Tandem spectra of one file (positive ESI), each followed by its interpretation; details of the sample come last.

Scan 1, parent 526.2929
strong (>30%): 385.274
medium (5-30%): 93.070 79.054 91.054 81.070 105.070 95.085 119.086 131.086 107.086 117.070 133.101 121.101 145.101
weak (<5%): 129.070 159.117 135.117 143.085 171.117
Fragments are those of a lysophosphatidylethanolamine. Mass fits LPE 22:6, C27H44NO7P, as [M+H]+. RT = 9.9 min.
Peak assignments: 79.054: C6H7+ | 81.070: C6H9+ | 91.054: C7H7+ | 93.070: C7H9+ | 95.085: C7H11+ | 105.070: C8H9+ | 107.086: C8H11+ | 117.070: C9H9+ | 119.086: C9H11+ | 121.101: C9H13+ | 129.070: C10H9+ | 131.086: C10H11+ | 133.101: C10H13+ | 145.101: C11H13+ | 385.274: C25H37O3+ (loss of C2H8NO4P)

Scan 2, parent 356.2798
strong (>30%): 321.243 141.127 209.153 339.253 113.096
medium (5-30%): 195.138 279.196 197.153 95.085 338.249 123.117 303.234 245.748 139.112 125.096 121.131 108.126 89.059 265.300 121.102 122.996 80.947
C20H38NO4+; most likely C20H34O4 as [M+NH4]+. No structure assigned. Estimated probability 0.92. RT = 10.2 min.
Peak assignments: 95.085: C7H11+ | 113.096: C7H13O+ | 121.102: C9H13+ | 123.117: C9H15+ | 125.096: C8H13O+ | 139.112: C9H15O+ | 141.127: C9H17O+ | 195.138: C12H19O2+ (loss of C8H19NO2) | 197.153: C12H21O2+ (loss of C8H17NO2) | 209.153: C13H21O2+ (loss of C7H17NO2) | 279.196: C17H27O3+ (loss of C3H11NO) | 321.243: C20H33O3+ (loss of H2O + NH3) | 339.253: C20H35O4+ (loss of NH3)

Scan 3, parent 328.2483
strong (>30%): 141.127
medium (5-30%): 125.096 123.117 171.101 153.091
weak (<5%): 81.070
Composition C18H34NO4+; not identified further. Estimated probability 1.00. RT = 10.2 min.
Peak assignments: 123.117: C9H15+ | 125.096: C8H13O+ | 141.127: C9H17O+ (loss of C9H17NO3) | 153.091: C9H13O2+ (loss of C9H21NO2) | 171.101: C9H15O3+ (loss of C9H19NO)

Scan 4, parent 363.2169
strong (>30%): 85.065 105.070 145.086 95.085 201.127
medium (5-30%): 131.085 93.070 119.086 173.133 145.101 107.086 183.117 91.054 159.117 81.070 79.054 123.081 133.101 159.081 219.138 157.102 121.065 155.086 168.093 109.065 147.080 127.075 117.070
Composition C21H31O5+; not identified further. Estimated probability 1.00. RT = 10.1 min.
Peak assignments: 79.054: C6H7+ | 81.070: C6H9+ | 85.065: C5H9O+ | 91.054: C7H7+ | 93.070: C7H9+ | 95.085: C7H11+ | 105.070: C8H9+ | 107.086: C8H11+ | 109.065: C7H9O+ | 117.070: C9H9+ | 119.086: C9H11+ | 121.065: C8H9O+ | 123.081: C8H11O+ | 127.075: C7H11O2+ | 131.085: C10H11+ | 133.101: C10H13+ | 145.086: C7H13O3+ | 145.101: C11H13+ | 147.080: C10H11O+ | 155.086: C12H11+ | 157.102: C12H13+ | 159.081: C11H11O+ | 159.117: C12H15+ | 173.133: C13H17+ (loss of C8H14O5) | 183.117: C14H15+ (loss of C7H16O5) | 201.127: C14H17O+ (loss of C7H14O4) | 219.138: C14H19O2+ (loss of C7H12O3)

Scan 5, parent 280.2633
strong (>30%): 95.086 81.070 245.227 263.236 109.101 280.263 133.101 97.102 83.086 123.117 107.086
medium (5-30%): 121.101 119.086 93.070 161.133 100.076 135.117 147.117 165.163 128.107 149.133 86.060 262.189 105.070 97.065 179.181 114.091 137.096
Composition C18H34NO+; not identified further. Estimated probability 0.99. RT = 10.2 min.
Peak assignments: 81.070: C6H9+ (loss of C12H25NO) | 83.086: C6H11+ (loss of C12H23NO) | 86.060: C4H8NO+ (loss of C14H26) | 93.070: C7H9+ (loss of C11H25NO) | 95.086: C7H11+ (loss of C11H23NO) | 97.065: C6H9O+ (loss of C12H25N) | 97.102: C7H13+ (loss of C11H21NO) | 100.076: C5H10NO+ (loss of C13H24) | 105.070: C8H9+ (loss of C10H25NO) | 107.086: C8H11+ (loss of C10H23NO) | 109.101: C8H13+ (loss of C10H21NO) | 114.091: C6H12NO+ (loss of C12H22) | 119.086: C9H11+ (loss of C9H23NO) | 121.101: C9H13+ (loss of C9H21NO) | 123.117: C9H15+ (loss of C9H19NO) | 128.107: C7H14NO+ (loss of C11H20) | 133.101: C10H13+ (loss of C8H21NO) | 135.117: C10H15+ (loss of C8H19NO) | 137.096: C9H13O+ (loss of C9H21N) | 147.117: C11H15+ (loss of C7H19NO) | 149.133: C11H17+ (loss of C7H17NO) | 165.163: C12H21+ (loss of C6H13NO) | 245.227: C18H29+ (loss of H2O + NH3) | 263.236: C18H31O+ (loss of NH3) | 280.263: precursor

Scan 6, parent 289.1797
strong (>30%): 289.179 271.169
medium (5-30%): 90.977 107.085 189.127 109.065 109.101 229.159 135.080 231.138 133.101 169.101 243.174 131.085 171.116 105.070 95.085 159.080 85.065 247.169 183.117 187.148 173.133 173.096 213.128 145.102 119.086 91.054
Composition C18H25O3+; not identified further. Estimated probability 0.99. RT = 9.8 min.
Ranked candidates for C18H24O3 [M+H]+: 0.19 CC(=O)C=CC=C(C)C=CC1=C(C)C(=O)C(O)CC1(C)C | 0.81 something else
Peak assignments: 85.065: C5H9O+ | 91.054: C7H7+ (loss of C11H18O3) | 95.085: C7H11+ (loss of C11H14O3) | 105.070: C8H9+ (loss of C10H16O3) | 107.085: C8H11+ (loss of C10H14O3) | 109.065: C7H9O+ (loss of C11H16O2) | 109.101: C8H13+ (loss of C10H12O3) | 119.086: C9H11+ (loss of C9H14O3) | 131.085: C10H11+ (loss of C8H14O3) | 133.101: C10H13+ (loss of C8H12O3) | 135.080: C9H11O+ (loss of C9H14O2) | 145.102: C11H13+ (loss of C7H12O3) | 159.080: C11H11O+ (loss of C7H14O2) | 169.101: C13H13+ (loss of C5H12O3) | 171.116: C13H15+ (loss of C5H10O3) | 173.096: C12H13O+ (loss of C6H12O2) | 173.133: C13H17+ (loss of C5H8O3) | 183.117: C14H15+ (loss of C4H10O3) | 187.148: C14H19+ (loss of C4H6O3) | 189.127: C13H17O+ (loss of C5H8O2) | 213.128: C15H17O+ (loss of C3H8O2) | 229.159: C16H21O+ (loss of C2H4O2) | 231.138: C15H19O2+ (loss of C3H6O) | 243.174: C17H23O+ (loss of CH2O2) | 247.169: C16H23O2+ (loss of C2H2O) | 271.169: C18H23O2+ (loss of H2O) | 289.179: precursor

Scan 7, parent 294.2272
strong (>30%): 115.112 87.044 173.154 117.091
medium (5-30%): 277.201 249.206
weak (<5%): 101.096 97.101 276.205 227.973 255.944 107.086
C14H32NO5+; most likely C14H28O5 as [M+NH4]+. No structure assigned. Estimated probability 0.98. RT = 9.8 min.
Ranked candidates for C14H28O5 [M+NH4]+: 0.09 2-[2-(2-butoxypropoxy)propoxy]propyl formate, CCCCOC(C)COC(C)COC(C)COC=O | 0.07 CCCCOCC(C)OCC(C)OCC(C)OC=O (in silico) | 0.03 CCCCOCCCOCCCOCCCOC=O (in silico) | 0.03 2-[2-(2-butan-2-yloxypropoxy)propoxy]propyl formate, CCC(C)OC(C)COC(C)COC(C)COC=O | 0.78 something else
Peak assignments: 87.044: C4H7O2+ | 101.096: C6H13O+ (loss of C8H19NO4) | 115.112: C7H15O+ (loss of C7H17NO4) | 117.091: C6H13O2+ (loss of C8H19NO3) | 173.154: C10H21O2+ (loss of C4H11NO3) | 249.206: C13H29O4+ (loss of CH3NO) | 277.201: C14H29O5+ (loss of NH3)

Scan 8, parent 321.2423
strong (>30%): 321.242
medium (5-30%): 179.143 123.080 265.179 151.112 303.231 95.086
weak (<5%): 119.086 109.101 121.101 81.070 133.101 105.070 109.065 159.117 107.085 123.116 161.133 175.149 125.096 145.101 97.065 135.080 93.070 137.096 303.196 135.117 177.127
Composition C20H33O3+; not identified further. Estimated probability 1.00. RT = 10.3 min.
Peak assignments: 81.070: C6H9+ | 93.070: C7H9+ | 95.086: C7H11+ | 97.065: C6H9O+ | 105.070: C8H9+ | 107.085: C8H11+ | 109.065: C7H9O+ | 109.101: C8H13+ | 119.086: C9H11+ | 121.101: C9H13+ | 123.080: C8H11O+ (loss of C12H22O2) | 123.116: C9H15+ (loss of C11H18O3) | 125.096: C8H13O+ (loss of C12H20O2) | 133.101: C10H13+ (loss of C10H20O3) | 135.080: C9H11O+ (loss of C11H22O2) | 135.117: C10H15+ (loss of C10H18O3) | 137.096: C9H13O+ (loss of C11H20O2) | 145.101: C11H13+ (loss of C9H20O3) | 151.112: C10H15O+ (loss of C10H18O2) | 159.117: C12H15+ (loss of C8H18O3) | 161.133: C12H17+ (loss of C8H16O3) | 175.149: C13H19+ (loss of C7H14O3) | 177.127: C12H17O+ (loss of C8H16O2) | 179.143: C12H19O+ (loss of C8H14O2) | 265.179: C16H25O3+ (loss of C4H8) | 303.231: C20H31O2+ (loss of H2O) | 321.242: precursor

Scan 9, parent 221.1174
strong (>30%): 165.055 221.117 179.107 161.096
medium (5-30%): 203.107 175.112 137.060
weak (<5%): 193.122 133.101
Composition C13H17O3+; not identified further. Estimated probability 1.00. RT = 10.4 min.
Peak assignments: 137.060: C8H9O2+ (loss of C5H8O) | 161.096: C11H13O+ (loss of C2H4O2) | 165.055: C9H9O3+ (loss of C4H8) | 175.112: C12H15O+ (loss of CH2O2) | 179.107: C11H15O2+ (loss of C2H2O) | 193.122: C12H17O2+ (loss of CO) | 203.107: C13H15O2+ (loss of H2O) | 221.117: precursor

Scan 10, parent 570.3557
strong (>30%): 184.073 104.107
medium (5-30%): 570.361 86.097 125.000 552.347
Lipid: LPC 22:5 (C30H52NO7P, [M+H]+). RT = 10.2 min.
Peak assignments: 86.097: C5H12N+ | 104.107: C5H14NO+ | 125.000: C2H6O4P+ | 184.073: C5H15NO4P+ | 570.361: precursor

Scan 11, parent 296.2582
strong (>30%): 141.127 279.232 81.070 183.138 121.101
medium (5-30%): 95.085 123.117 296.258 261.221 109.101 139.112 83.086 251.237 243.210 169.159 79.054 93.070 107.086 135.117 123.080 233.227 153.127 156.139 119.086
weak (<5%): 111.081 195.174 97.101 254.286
Composition C18H34NO2+; not identified further. Estimated probability 1.00. RT = 10.3 min.
Peak assignments: 79.054: C6H7+ | 81.070: C6H9+ | 83.086: C6H11+ | 93.070: C7H9+ | 95.085: C7H11+ | 107.086: C8H11+ (loss of C10H23NO2) | 109.101: C8H13+ (loss of C10H21NO2) | 119.086: C9H11+ (loss of C9H23NO2) | 121.101: C9H13+ (loss of C9H21NO2) | 123.080: C8H11O+ (loss of C10H23NO) | 123.117: C9H15+ (loss of C9H19NO2) | 135.117: C10H15+ (loss of C8H19NO2) | 139.112: C9H15O+ (loss of C9H19NO) | 141.127: C9H17O+ (loss of C9H17NO) | 153.127: C10H17O+ (loss of C8H17NO) | 156.139: C9H18NO+ (loss of C9H16O) | 169.159: C11H21O+ (loss of C7H13NO) | 183.138: C11H19O2+ (loss of C7H15N) | 233.227: C17H29+ (loss of CH5NO2) | 243.210: C18H27+ (loss of 2 H2O + NH3) | 251.237: C17H31O+ (loss of CH3NO) | 261.221: C18H29O+ (loss of H2O + NH3) | 279.232: C18H31O2+ (loss of NH3) | 296.258: precursor

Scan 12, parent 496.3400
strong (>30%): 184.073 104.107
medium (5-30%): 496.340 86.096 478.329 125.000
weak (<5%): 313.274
LPC 16:0, C24H50NO7P, [M+H]+; lysophosphatidylcholine by its class-specific fragments. Branching and the place of the chain on the backbone are not determined. RT = 10.2 min.
Peak assignments: 86.096: C5H12N+ | 104.107: C5H14NO+ | 125.000: C2H6O4P+ | 184.073: C5H15NO4P+ | 478.329: C24H49NO6P+ (loss of H2O) | 496.340: precursor

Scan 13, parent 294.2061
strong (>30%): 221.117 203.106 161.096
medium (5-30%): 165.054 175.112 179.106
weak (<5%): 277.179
Composition C17H28NO3+; not identified further. Class: Benzene and substituted derivatives. Estimated probability 1.00. RT = 10.4 min.
Peak assignments: 161.096: C11H13O+ (loss of C6H15NO2) | 165.054: C9H9O3+ (loss of C8H19N) | 175.112: C12H15O+ (loss of C5H13NO2) | 179.106: C11H15O2+ (loss of C6H13NO) | 221.117: C13H17O3+ (loss of C4H11N)

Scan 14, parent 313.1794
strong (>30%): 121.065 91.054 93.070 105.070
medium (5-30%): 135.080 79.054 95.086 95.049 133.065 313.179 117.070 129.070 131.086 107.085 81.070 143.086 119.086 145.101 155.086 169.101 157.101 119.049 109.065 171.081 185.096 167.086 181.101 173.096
Composition C20H25O3+; not identified further. Estimated probability 1.00. RT = 10.0 min.
Peak assignments: 79.054: C6H7+ | 81.070: C6H9+ | 91.054: C7H7+ | 93.070: C7H9+ | 95.049: C6H7O+ | 95.086: C7H11+ | 105.070: C8H9+ | 107.085: C8H11+ | 109.065: C7H9O+ | 117.070: C9H9+ (loss of C11H16O3) | 119.049: C8H7O+ (loss of C12H18O2) | 119.086: C9H11+ (loss of C11H14O3) | 121.065: C8H9O+ (loss of C12H16O2) | 129.070: C10H9+ (loss of C10H16O3) | 131.086: C10H11+ (loss of C10H14O3) | 133.065: C9H9O+ (loss of C11H16O2) | 135.080: C9H11O+ (loss of C11H14O2) | 143.086: C11H11+ (loss of C9H14O3) | 145.101: C11H13+ (loss of C9H12O3) | 155.086: C12H11+ (loss of C8H14O3) | 157.101: C12H13+ (loss of C8H12O3) | 167.086: C13H11+ (loss of C7H14O3) | 169.101: C13H13+ (loss of C7H12O3) | 171.081: C12H11O+ (loss of C8H14O2) | 173.096: C12H13O+ (loss of C8H12O2) | 181.101: C14H13+ (loss of C6H12O3) | 185.096: C13H13O+ (loss of C7H12O2) | 313.179: precursor

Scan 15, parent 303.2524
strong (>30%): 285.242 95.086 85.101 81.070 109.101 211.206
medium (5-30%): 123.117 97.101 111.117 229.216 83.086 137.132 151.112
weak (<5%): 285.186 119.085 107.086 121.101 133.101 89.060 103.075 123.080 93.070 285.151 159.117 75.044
Tentative: MG 14:0 (C17H34O4, [M+H]+). RT = 10.1 min.
Peak assignments: 75.044: C3H7O2+ | 81.070: C6H9+ | 83.086: C6H11+ | 85.101: C6H13+ | 95.086: C7H11+ | 97.101: C7H13+ | 109.101: C8H13+ (loss of C9H22O4) | 111.117: C8H15+ (loss of C9H20O4) | 123.117: C9H15+ (loss of C8H20O4) | 137.132: C10H17+ (loss of C7H18O4) | 211.206: C14H27O+ (loss of C3H8O3) | 229.216: C14H29O2+ (loss of C3H6O2) | 285.242: C17H33O3+ (loss of H2O)

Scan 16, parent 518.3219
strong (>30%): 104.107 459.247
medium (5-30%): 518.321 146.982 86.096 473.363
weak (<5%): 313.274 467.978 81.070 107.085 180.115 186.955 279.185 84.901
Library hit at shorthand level: LPC 16:0 | C24H50NO7P | [M+Na]+. (lysophosphatidylcholine). RT = 10.2 min.
Peak assignments: 86.096: C5H12N+ | 104.107: C5H14NO+ | 146.982: C2H5NaO4P+ | 313.274: C19H37O3+ | 459.247: C21H41NaO7P+ (loss of C3H9N) | 518.321: precursor

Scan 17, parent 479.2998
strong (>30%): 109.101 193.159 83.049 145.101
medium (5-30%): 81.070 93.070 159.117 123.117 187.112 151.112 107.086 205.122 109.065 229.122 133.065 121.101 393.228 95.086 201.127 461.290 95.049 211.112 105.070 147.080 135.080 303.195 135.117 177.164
Composition C27H43O7+; not identified further. Estimated probability 1.00. RT = 10.3 min.
Peak assignments: 81.070: C6H9+ | 83.049: C5H7O+ | 93.070: C7H9+ | 95.049: C6H7O+ | 95.086: C7H11+ | 105.070: C8H9+ | 107.086: C8H11+ | 109.065: C7H9O+ | 109.101: C8H13+ | 121.101: C9H13+ | 123.117: C9H15+ | 133.065: C9H9O+ | 135.080: C9H11O+ | 135.117: C10H15+ | 145.101: C11H13+ | 147.080: C10H11O+ | 151.112: C10H15O+ | 159.117: C12H15+ | 177.164: C13H21+ | 187.112: C13H15O+ | 193.159: C13H21O+ | 201.127: C14H17O+ | 205.122: C13H17O2+ | 211.112: C15H15O+ | 229.122: C15H17O2+ | 303.195: C19H27O3+ (loss of C8H16O4) | 393.228: C22H33O6+ (loss of C5H10O) | 461.290: C27H41O6+ (loss of H2O)

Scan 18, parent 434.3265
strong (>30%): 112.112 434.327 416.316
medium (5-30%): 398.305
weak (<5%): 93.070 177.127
Composition C26H44NO4+; not identified further. Class: Steroids and steroid derivatives. Estimated probability 1.00. RT = 10.1 min.
Peak assignments: 112.112: C7H14N+ | 398.305: C26H40NO2+ (loss of 2 H2O) | 416.316: C26H42NO3+ (loss of H2O) | 434.327: precursor

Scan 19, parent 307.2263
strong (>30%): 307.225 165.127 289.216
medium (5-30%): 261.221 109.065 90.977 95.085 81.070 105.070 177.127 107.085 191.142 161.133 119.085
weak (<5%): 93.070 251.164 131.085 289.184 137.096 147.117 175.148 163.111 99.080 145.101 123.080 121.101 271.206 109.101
Composition C19H31O3+; not identified further. Estimated probability 1.00. RT = 10.1 min.
Peak assignments: 81.070: C6H9+ | 93.070: C7H9+ | 95.085: C7H11+ | 99.080: C6H11O+ | 105.070: C8H9+ | 107.085: C8H11+ | 109.065: C7H9O+ (loss of C12H22O2) | 119.085: C9H11+ (loss of C10H20O3) | 123.080: C8H11O+ (loss of C11H20O2) | 131.085: C10H11+ (loss of C9H20O3) | 137.096: C9H13O+ (loss of C10H18O2) | 145.101: C11H13+ (loss of C8H18O3) | 147.117: C11H15+ (loss of C8H16O3) | 161.133: C12H17+ (loss of C7H14O3) | 163.111: C11H15O+ (loss of C8H16O2) | 165.127: C11H17O+ (loss of C8H14O2) | 175.148: C13H19+ (loss of C6H12O3) | 177.127: C12H17O+ (loss of C7H14O2) | 191.142: C13H19O+ (loss of C6H12O2) | 251.164: C15H23O3+ (loss of C4H8) | 261.221: C18H29O+ (loss of CH2O2) | 289.216: C19H29O2+ (loss of H2O) | 307.225: precursor

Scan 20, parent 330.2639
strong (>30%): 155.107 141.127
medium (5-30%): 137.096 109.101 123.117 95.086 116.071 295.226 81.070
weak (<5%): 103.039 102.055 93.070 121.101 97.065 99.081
C18H36NO4+; most likely C18H32O4 as [M+NH4]+. No structure assigned. Class: Fatty Acyls. Estimated probability 0.98. RT = 10.0 min.
Peak assignments: 81.070: C6H9+ | 95.086: C7H11+ | 103.039: C4H7O3+ | 109.101: C8H13+ | 123.117: C9H15+ | 137.096: C9H13O+ (loss of C9H23NO3) | 141.127: C9H17O+ (loss of C9H19NO3) | 155.107: C9H15O2+ (loss of C9H21NO2) | 295.226: C18H31O3+ (loss of H2O + NH3)

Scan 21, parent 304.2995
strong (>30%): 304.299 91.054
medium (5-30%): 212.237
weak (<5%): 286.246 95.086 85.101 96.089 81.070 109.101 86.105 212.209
Benzododecinium, CCCCCCCCCCCC[N+](C)(C)Cc1ccccc1 or a close isomer (C21H38N, [M]+). Class: Benzene and substituted derivatives. Estimated probability 0.97. RT = 10.1 min.
Ranked candidates for C21H38N [M]+: 0.97 Benzododecinium, CCCCCCCCCCCC[N+](C)(C)Cc1ccccc1 | 0.03 something else
Peak assignments: 91.054: C7H7+ | 95.086: C7H11+ | 212.237: C14H30N+ (loss of C7H8) | 304.299: precursor

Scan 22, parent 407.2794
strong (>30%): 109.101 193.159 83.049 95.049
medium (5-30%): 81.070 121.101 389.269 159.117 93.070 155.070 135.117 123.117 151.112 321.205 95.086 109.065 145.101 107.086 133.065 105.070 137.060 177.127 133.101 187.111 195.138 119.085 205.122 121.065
Composition C24H39O5+; not identified further. Estimated probability 1.00. RT = 10.2 min.
Peak assignments: 81.070: C6H9+ | 83.049: C5H7O+ | 93.070: C7H9+ | 95.049: C6H7O+ | 95.086: C7H11+ | 105.070: C8H9+ | 107.086: C8H11+ | 109.065: C7H9O+ | 109.101: C8H13+ | 119.085: C9H11+ | 121.065: C8H9O+ | 121.101: C9H13+ | 123.117: C9H15+ | 133.065: C9H9O+ | 133.101: C10H13+ | 135.117: C10H15+ | 137.060: C8H9O2+ | 145.101: C11H13+ | 151.112: C10H15O+ | 155.070: C8H11O3+ | 159.117: C12H15+ | 177.127: C12H17O+ | 187.111: C13H15O+ | 193.159: C13H21O+ | 195.138: C12H19O2+ | 205.122: C13H17O2+ | 321.205: C19H29O4+ (loss of C5H10O) | 389.269: C24H37O4+ (loss of H2O)

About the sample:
Source given for the study: environmental samples
MS platform: Q Exactive
Run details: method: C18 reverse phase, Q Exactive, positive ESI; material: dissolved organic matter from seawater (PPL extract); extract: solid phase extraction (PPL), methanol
Title: Lab ETNP 2017 and 2018
